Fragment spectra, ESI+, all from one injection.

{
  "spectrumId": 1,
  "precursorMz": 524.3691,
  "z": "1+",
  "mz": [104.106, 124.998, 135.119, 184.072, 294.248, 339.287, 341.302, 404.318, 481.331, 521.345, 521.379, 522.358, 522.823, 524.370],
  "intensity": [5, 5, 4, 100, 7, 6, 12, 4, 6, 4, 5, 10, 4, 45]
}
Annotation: Fragments are those of a lysophosphatidylcholine. Mass fits LPC 18:0, C26H54NO7P, as [M+H]+. RT 500 s.
Peak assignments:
  524.370 C26H55NO7P+ (precursor)
  341.302 C21H41O3+
  339.287 C21H39O3+
  184.072 C5H15NO4P+
  124.998 C2H6O4P+
  104.106 C5H14NO+

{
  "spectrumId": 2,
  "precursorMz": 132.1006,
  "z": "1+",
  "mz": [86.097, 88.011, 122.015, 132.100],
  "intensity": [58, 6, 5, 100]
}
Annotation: Ion C6H14NO2+, likely [M+H]+ of C6H13NO2; structure open. Likely class: Carboxylic acids and derivatives. RT 337 s.
Ranked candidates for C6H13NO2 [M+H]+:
  Isoleucine, CCC(C)C(N)C(=O)O, p=0.30
  Leucine, CC(C)CC(N)C(=O)O, p=0.04
  none of these, p=0.66
Peak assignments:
  132.100 C6H14NO2+ (precursor)
  86.097 C5H12N+

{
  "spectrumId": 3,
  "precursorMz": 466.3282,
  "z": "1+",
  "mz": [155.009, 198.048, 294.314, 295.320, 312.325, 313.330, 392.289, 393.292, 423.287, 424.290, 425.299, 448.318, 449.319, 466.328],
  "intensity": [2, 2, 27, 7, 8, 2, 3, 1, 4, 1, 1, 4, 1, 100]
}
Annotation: Ion C23H49NO6P+, likely [M+H]+ of C23H48NO6P; structure open. Likely class: Glycerophospholipids. RT 520 s.
Ranked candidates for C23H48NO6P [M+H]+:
  CCCCCCCCC=CCCCCCCCCNCCOP(=O)(O)OCC(O)CO (in silico), p=0.09
  none of these, p=0.91
Peak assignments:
  466.328 C23H49NO6P+ (precursor)
  448.318 C23H47NO5P+
  423.287 C21H44O6P+
  392.289 C20H43NO4P+
  312.325 C20H42NO+
  294.314 C20H40N+
  155.009 C3H8O5P+

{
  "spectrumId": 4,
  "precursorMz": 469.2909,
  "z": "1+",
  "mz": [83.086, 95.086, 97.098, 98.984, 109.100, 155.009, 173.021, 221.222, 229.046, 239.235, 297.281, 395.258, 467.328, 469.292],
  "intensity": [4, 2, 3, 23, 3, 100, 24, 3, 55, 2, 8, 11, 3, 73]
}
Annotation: Lipid LPG O-16:1 (C22H45O8P, [M+H]+); chains and positions are not fixed. RT 499 s.
Peak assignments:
  469.292 C22H46O8P+ (precursor)
  229.046 C6H14O7P+
  155.009 C3H8O5P+
  98.984 H4O4P+

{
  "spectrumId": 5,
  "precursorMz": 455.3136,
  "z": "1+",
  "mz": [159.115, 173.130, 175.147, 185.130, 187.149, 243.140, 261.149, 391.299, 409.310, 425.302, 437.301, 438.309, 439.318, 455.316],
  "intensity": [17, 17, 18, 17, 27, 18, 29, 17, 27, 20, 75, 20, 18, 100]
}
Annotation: Ion formula C29H43O4+; adduct and structure open. RT 336 s.
Peak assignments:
  455.316 C29H43O4+ (precursor)
  438.309 C29H42O3+•
  437.301 C29H41O3+
  425.302 C28H41O3+
  409.310 C28H41O2+
  391.299 C28H39O+
  261.149 C16H21O3+
  175.147 C13H19+
  173.130 C13H17+
  159.115 C12H15+

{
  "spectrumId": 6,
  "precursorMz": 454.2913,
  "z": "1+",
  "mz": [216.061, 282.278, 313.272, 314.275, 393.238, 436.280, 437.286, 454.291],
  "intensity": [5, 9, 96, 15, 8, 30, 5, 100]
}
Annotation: Fragments are those of a lysophosphatidylethanolamine. Mass fits LPE 16:0, C21H44NO7P, as [M+H]+. The spectrum gives chain length, not branching or attachment site. RT 451 s.
Peak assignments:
  454.291 C21H45NO7P+ (precursor)
  436.280 C21H43NO6P+
  393.238 C19H38O6P+
  313.272 C19H37O3+
  282.278 C18H36NO+
  216.061 C5H15NO6P+

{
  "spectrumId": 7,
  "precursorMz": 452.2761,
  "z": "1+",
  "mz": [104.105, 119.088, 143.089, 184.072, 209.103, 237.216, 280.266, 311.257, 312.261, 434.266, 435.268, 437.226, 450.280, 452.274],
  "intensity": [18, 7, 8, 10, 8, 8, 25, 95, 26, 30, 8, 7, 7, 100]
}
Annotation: Ion formula C21H43NO7P+; adduct and structure open. Likely class: Glycerophospholipids. RT 414 s.
Peak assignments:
  452.274 C21H43NO7P+ (precursor)
  434.266 C21H41NO6P+
  311.257 C19H35O3+
  184.072 C5H15NO4P+
  104.105 C5H14NO+

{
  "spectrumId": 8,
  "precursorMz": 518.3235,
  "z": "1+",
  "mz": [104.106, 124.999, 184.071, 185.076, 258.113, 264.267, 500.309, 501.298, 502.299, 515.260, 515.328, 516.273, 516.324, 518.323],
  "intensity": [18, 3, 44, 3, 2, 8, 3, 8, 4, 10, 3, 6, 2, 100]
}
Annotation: lysophosphatidylcholine; LPC 18:3; C26H48NO7P; [M+H]+. RT 411 s.
Peak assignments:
  518.323 C26H49NO7P+ (precursor)
  500.309 C26H47NO6P+
  264.267 C18H34N+
  258.113 C15H16NO3+
  184.071 C5H15NO4P+
  124.999 C2H6O4P+
  104.106 C5H14NO+

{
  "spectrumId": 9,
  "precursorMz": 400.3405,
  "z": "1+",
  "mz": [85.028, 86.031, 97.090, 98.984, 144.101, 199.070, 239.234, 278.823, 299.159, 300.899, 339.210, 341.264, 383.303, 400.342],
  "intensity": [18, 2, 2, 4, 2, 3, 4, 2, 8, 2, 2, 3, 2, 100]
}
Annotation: CAR 16:0, C23H45NO4, [M+H]+; acylcarnitine by its class-specific fragments. RT 477 s.
Peak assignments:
  400.342 C23H46NO4+ (precursor)
  341.264 C20H37O4+
  239.234 C16H31O+
  144.101 C7H14NO2+
  85.028 C4H5O2+

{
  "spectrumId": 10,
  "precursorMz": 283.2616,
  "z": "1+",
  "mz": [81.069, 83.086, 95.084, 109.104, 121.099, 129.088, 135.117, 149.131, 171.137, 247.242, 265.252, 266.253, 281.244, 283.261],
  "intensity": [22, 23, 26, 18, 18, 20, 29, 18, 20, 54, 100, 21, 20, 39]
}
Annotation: Ion formula C18H35O2+; adduct and structure open. Likely class: Fatty Acyls. May be an in-source fragment. RT 510 s.
Peak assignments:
  283.261 C18H35O2+ (precursor)
  265.252 C18H33O+
  247.242 C18H31+
  171.137 C10H19O2+
  149.131 C11H17+
  135.117 C10H15+
  95.084 C7H11+
  83.086 C6H11+
  81.069 C6H9+

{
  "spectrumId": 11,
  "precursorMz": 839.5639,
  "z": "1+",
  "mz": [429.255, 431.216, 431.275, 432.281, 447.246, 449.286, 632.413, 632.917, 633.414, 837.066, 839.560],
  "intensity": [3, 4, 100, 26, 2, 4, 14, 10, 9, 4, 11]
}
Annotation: Ion formula C48H80NaO10+; adduct and structure open. Likely class: Steroids and steroid derivatives. RT 318 s.

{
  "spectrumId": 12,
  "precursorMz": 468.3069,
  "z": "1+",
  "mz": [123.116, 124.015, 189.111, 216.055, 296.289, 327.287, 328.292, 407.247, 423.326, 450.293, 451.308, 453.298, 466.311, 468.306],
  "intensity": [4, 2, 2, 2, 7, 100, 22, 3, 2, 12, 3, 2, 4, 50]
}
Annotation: lysophosphatidylethanolamine; LPE 17:0; C22H46NO7P; [M+H]+. Branching and the place of the chain on the backbone are not determined. RT 467 s.
Peak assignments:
  468.306 C22H47NO7P+ (precursor)
  450.293 C22H45NO6P+
  327.287 C20H39O3+

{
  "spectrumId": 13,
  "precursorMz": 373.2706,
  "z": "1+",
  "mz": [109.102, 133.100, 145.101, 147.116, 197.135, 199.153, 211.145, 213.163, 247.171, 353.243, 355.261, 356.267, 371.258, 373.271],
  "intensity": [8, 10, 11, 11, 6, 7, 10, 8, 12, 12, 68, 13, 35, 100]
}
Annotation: Tentative composition C24H37O3+. Likely class: Steroids and steroid derivatives. RT 336 s.
Peak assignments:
  373.271 C24H37O3+ (precursor)
  355.261 C24H35O2+
  213.163 C16H21+
  147.116 C11H15+
  145.101 C11H13+
  133.100 C10H13+

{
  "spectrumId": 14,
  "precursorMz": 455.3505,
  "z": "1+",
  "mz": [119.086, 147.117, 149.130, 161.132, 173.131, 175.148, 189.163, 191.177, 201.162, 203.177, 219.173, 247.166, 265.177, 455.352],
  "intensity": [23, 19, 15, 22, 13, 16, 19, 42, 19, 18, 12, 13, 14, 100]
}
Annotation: Ion formula C30H47O3+; adduct and structure open. Likely class: Prenol lipids. RT 391 s.
Ranked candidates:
  Sanguisorbigenin, CC1=C(C)C2C3=CCC4C5(C)CCC(O)C(C)(C)C5CCC4(C)C3(C)CCC2(C(=O)O)CC1 as [M+H]+, p=0.08
  Echinocystic acid, CC1(C)CCC2(C(=O)O)C(O)CC3(C)C(=CCC4C5(C)CCC(O)C(C)(C)C5CCC43C)C2C1 as [M+H-H2O]+, p=0.06
  none of these, p=0.86
Peak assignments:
  455.352 C30H47O3+ (precursor)
  265.177 C16H25O3+
  247.166 C16H23O2+
  219.173 C15H23O+
  203.177 C15H23+
  201.162 C15H21+
  191.177 C14H23+
  189.163 C14H21+
  175.148 C13H19+
  173.131 C13H17+
  161.132 C12H17+
  147.117 C11H15+

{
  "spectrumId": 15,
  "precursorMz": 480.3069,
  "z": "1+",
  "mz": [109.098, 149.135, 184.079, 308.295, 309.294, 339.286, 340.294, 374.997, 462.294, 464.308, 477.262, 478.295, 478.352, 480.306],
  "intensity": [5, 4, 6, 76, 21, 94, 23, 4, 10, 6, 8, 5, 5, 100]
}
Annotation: Ion formula C23H47NO7P+; adduct and structure open. Likely class: Glycerophospholipids. RT 461 s.
Peak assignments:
  480.306 C23H47NO7P+ (precursor)
  462.294 C23H45NO6P+
  339.286 C21H39O3+
  308.295 C20H38NO+

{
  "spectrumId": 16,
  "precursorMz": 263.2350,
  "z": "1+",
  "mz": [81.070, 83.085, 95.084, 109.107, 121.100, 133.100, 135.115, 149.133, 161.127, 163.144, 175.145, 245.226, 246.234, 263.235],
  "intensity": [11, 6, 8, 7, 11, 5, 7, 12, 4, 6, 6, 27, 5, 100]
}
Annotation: Ion formula C18H31O+; adduct and structure open. RT 464 s.
Peak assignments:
  263.235 C18H31O+ (precursor)
  246.234 C18H30+•
  245.226 C18H29+
  149.133 C11H17+
  135.115 C10H15+
  133.100 C10H13+
  121.100 C9H13+
  95.084 C7H11+
  83.085 C6H11+
  81.070 C6H9+

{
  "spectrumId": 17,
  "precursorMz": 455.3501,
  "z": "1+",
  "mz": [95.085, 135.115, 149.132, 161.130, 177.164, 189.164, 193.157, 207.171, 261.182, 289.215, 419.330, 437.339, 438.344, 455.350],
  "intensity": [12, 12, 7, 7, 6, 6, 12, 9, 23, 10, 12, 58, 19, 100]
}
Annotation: Ion formula C30H47O3+; adduct and structure open. Likely class: Prenol lipids. RT 425 s.
Peak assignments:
  455.350 C30H47O3+ (precursor)
  437.339 C30H45O2+
  419.330 C30H43O+
  289.215 C19H29O2+
  261.182 C17H25O2+
  207.171 C14H23O+
  193.157 C13H21O+
  177.164 C13H21+
  161.130 C12H17+
  149.132 C11H17+
  135.115 C10H15+
  95.085 C7H11+

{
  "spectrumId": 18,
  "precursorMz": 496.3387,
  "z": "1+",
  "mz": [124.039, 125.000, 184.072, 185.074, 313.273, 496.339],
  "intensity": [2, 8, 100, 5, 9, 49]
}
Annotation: Ion formula C24H51NO7P+; adduct and structure open. Likely class: Glycerophospholipids. RT 445 s.
Peak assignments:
  496.339 C24H51NO7P+ (precursor)
  313.273 C19H37O3+
  184.072 C5H15NO4P+
  125.000 C2H6O4P+

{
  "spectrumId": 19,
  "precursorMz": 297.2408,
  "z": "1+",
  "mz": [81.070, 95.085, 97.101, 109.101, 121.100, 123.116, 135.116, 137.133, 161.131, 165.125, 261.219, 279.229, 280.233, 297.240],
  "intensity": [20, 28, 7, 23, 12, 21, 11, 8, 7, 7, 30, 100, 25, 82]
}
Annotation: Ion formula C18H33O3+; adduct and structure open. May be an in-source fragment. RT 369 s.
Peak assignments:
  297.240 C18H33O3+ (precursor)
  279.229 C18H31O2+
  261.219 C18H29O+
  161.131 C12H17+
  135.116 C10H15+
  123.116 C9H15+
  121.100 C9H13+
  109.101 C8H13+
  97.101 C7H13+
  95.085 C7H11+
  81.070 C6H9+

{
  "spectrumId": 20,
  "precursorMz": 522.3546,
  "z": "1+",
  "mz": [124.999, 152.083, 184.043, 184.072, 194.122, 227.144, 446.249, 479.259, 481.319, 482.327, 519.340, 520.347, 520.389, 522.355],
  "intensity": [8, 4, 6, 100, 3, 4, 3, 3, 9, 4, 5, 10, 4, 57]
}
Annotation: Ion formula C26H53NO7P+; adduct and structure open. Likely class: Glycerophospholipids. RT 462 s.
Peak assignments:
  522.355 C26H53NO7P+ (precursor)
  184.072 C5H15NO4P+
  124.999 C2H6O4P+

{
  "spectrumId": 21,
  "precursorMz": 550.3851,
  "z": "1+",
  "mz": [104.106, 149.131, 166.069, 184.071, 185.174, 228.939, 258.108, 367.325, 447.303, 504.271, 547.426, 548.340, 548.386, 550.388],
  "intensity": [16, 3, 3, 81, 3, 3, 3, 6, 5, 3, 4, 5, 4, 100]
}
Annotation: Level 3: LPC 20:1 | C28H56NO7P | [M+H]+. RT 520 s.
Peak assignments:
  550.388 C28H57NO7P+ (precursor)
  447.303 C27H44O3P+
  184.071 C5H15NO4P+
  104.106 C5H14NO+

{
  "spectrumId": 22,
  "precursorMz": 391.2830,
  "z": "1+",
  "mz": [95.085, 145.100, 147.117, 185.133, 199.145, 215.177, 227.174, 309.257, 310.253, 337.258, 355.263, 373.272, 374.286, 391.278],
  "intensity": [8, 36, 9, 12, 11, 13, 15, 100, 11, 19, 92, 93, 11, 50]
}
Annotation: [M+H]+ of C24H38O4. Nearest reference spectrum 12-Ketolithocholic acid, C1CC2(C)C(CCC3C2CC(=O)C2(C)C(C(C)CCC(=O)O)CCC32)CC1O; the fit is partial, so an isomer is as likely. Class: Steroids and steroid derivatives. RT 379 s.
Peak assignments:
  391.278 C24H39O4+ (precursor)
  373.272 C24H37O3+
  355.263 C24H35O2+
  309.257 C23H33+
  215.177 C16H23+
  145.100 C11H13+
  95.085 C7H11+

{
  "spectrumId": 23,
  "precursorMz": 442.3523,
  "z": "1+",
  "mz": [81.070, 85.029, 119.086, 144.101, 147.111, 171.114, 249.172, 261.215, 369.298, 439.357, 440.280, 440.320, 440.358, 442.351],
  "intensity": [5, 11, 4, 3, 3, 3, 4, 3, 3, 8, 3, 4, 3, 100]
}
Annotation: Fragments are those of a acylcarnitine. Mass fits CAR 18:1;O, C25H47NO5, as [M+H]+. RT 367 s.
Peak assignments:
  442.351 C25H48NO5+ (precursor)
  369.298 C22H41O4+
  144.101 C7H14NO2+
  119.086 C9H11+
  85.029 C4H5O2+
  81.070 C6H9+

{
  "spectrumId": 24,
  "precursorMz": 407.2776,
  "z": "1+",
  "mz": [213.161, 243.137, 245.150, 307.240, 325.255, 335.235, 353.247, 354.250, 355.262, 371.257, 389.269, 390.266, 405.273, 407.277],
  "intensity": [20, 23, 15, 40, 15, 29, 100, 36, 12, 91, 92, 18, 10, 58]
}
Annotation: Ion formula C24H39O5+; adduct and structure open. Likely class: Steroids and steroid derivatives. RT 313 s.
Peak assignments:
  389.269 C24H37O4+
  371.257 C24H35O3+
  353.247 C24H33O2+
  335.235 C24H31O+
  307.240 C23H31+
  245.150 C16H21O2+
  213.161 C16H21+

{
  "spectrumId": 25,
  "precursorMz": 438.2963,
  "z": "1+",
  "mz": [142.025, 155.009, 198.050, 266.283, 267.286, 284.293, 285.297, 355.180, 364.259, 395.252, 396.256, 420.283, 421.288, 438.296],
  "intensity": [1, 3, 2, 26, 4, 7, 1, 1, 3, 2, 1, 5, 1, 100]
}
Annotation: Level 3: C21H44NO6P | [M+H]+ | LPE O-16:1 or isomer. Compound class: ether lysophosphatidylethanolamine. RT 465 s.
Peak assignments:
  438.296 C21H45NO6P+ (precursor)
  420.283 C21H43NO5P+
  364.259 C18H39NO4P+
  284.293 C18H38NO+
  266.283 C18H36N+
  198.050 C5H13NO5P+
  155.009 C3H8O5P+
  142.025 C2H9NO4P+

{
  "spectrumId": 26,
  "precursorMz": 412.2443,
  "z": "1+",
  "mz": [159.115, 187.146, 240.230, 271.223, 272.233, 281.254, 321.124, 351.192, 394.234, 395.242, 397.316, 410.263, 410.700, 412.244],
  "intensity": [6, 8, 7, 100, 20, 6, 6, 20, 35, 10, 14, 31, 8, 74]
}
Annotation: Level 3: LPE 13:0 | C18H38NO7P | [M+H]+. RT 364 s.
Peak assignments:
  412.244 C18H39NO7P+ (precursor)
  394.234 C18H37NO6P+
  351.192 C16H32O6P+
  240.230 C15H30NO+
  187.146 C14H19+
  159.115 C12H15+

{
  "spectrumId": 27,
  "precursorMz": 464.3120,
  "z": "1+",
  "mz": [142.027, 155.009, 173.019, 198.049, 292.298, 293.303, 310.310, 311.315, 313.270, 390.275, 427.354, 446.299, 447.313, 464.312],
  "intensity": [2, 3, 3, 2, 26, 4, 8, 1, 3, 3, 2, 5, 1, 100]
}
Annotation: Ion C23H47NO6P+, likely [M+H]+ of C23H46NO6P; structure open. Likely class: Glycerophospholipids. RT 480 s.
Ranked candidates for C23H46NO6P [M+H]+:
  CCCCCC=CCC=CCCCCCCCCNCCOP(=O)(O)OCC(O)CO (in silico), p=0.14
  none of these, p=0.86
Peak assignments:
  464.312 C23H47NO6P+ (precursor)
  446.299 C23H45NO5P+
  390.275 C20H41NO4P+
  313.270 C19H37O3+
  310.310 C20H40NO+
  292.298 C20H38N+
  173.019 C3H10O6P+
  155.009 C3H8O5P+

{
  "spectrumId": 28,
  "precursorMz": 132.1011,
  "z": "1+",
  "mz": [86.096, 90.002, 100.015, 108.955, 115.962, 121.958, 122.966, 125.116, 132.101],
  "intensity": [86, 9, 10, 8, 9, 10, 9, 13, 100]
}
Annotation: Ion C6H14NO2+, likely [M+H]+ of C6H13NO2; structure open. Likely class: Carboxylic acids and derivatives. RT 526 s.
Ranked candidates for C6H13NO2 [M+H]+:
  Isoleucine, CCC(C)C(N)C(=O)O, p=0.18
  Leucine, CC(C)CC(N)C(=O)O, p=0.04
  none of these, p=0.78
Peak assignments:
  132.101 C6H14NO2+ (precursor)
  86.096 C5H12N+

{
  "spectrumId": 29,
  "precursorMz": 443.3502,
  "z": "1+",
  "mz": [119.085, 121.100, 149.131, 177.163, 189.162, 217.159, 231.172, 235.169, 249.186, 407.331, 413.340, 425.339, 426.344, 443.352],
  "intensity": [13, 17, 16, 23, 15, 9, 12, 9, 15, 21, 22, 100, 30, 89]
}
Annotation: Ion formula C29H47O3+; adduct and structure open. RT 402 s.
Peak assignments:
  443.352 C29H47O3+ (precursor)
  425.339 C29H45O2+
  413.340 C28H45O2+
  407.331 C29H43O+
  235.169 C15H23O2+
  231.172 C16H23O+
  189.162 C14H21+
  177.163 C13H21+
  149.131 C11H17+
  121.100 C9H13+
  119.085 C9H11+

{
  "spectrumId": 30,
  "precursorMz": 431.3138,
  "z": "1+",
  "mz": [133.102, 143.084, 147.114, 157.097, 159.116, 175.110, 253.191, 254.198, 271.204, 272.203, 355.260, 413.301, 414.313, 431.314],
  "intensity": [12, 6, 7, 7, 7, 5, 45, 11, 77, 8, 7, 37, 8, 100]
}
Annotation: Ion C27H43O4+, likely [M+H]+ of C27H42O4; structure open. Likely class: Steroids and steroid derivatives. RT 461 s.
Peak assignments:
  431.314 C27H43O4+ (precursor)
  414.313 C27H42O3+•
  413.301 C27H41O3+
  355.260 C24H35O2+
  271.204 C19H27O+
  175.110 C12H15O+
  159.116 C12H15+
  143.084 C11H11+

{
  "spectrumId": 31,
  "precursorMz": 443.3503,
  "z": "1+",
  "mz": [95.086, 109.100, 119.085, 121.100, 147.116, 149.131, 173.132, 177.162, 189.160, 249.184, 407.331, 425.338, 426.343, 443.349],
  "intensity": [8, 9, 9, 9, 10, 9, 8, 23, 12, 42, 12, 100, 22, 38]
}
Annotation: Ion formula C29H47O3+; adduct and structure open. RT 452 s.
Peak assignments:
  443.349 C29H47O3+ (precursor)
  425.338 C29H45O2+
  249.184 C16H25O2+
  177.162 C13H21+
  173.132 C13H17+
  149.131 C11H17+
  147.116 C11H15+
  121.100 C9H13+
  119.085 C9H11+
  109.100 C8H13+
  95.086 C7H11+

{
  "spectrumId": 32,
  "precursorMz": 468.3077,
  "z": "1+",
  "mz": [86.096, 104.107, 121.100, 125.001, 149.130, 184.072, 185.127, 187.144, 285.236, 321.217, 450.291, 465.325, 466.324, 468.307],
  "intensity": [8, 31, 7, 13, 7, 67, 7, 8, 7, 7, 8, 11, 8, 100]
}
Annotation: [M+H]+ of LPC 14:0, C22H46NO7P (rule-based lipid annotation). RT 402 s.
Peak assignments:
  468.307 C22H47NO7P+ (precursor)
  321.217 C16H34O4P+
  184.072 C5H15NO4P+
  121.100 C9H13+
  104.107 C5H14NO+
  86.096 C5H12N+

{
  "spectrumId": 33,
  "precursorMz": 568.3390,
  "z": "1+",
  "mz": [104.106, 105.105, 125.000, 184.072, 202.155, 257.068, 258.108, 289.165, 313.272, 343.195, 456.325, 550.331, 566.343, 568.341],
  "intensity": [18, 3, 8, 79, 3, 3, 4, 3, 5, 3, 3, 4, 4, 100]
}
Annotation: [M+H]+ of LPC 22:6, C30H50NO7P (rule-based lipid annotation). RT 438 s.
Peak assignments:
  568.341 C30H51NO7P+ (precursor)
  313.272 C19H37O3+
  258.108 C8H21NO6P+
  184.072 C5H15NO4P+
  125.000 C2H6O4P+
  104.106 C5H14NO+

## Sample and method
Organism: Mus musculus
Mass spectrometer: maXis
Genotype: wild type
Treatment: normal chow diet
Strain: C57Bl/6
Antibiotics: none
Material: feces
Method: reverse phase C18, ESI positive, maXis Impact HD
Time: 6 months
Extract: ethanol-water (9:1)
Study: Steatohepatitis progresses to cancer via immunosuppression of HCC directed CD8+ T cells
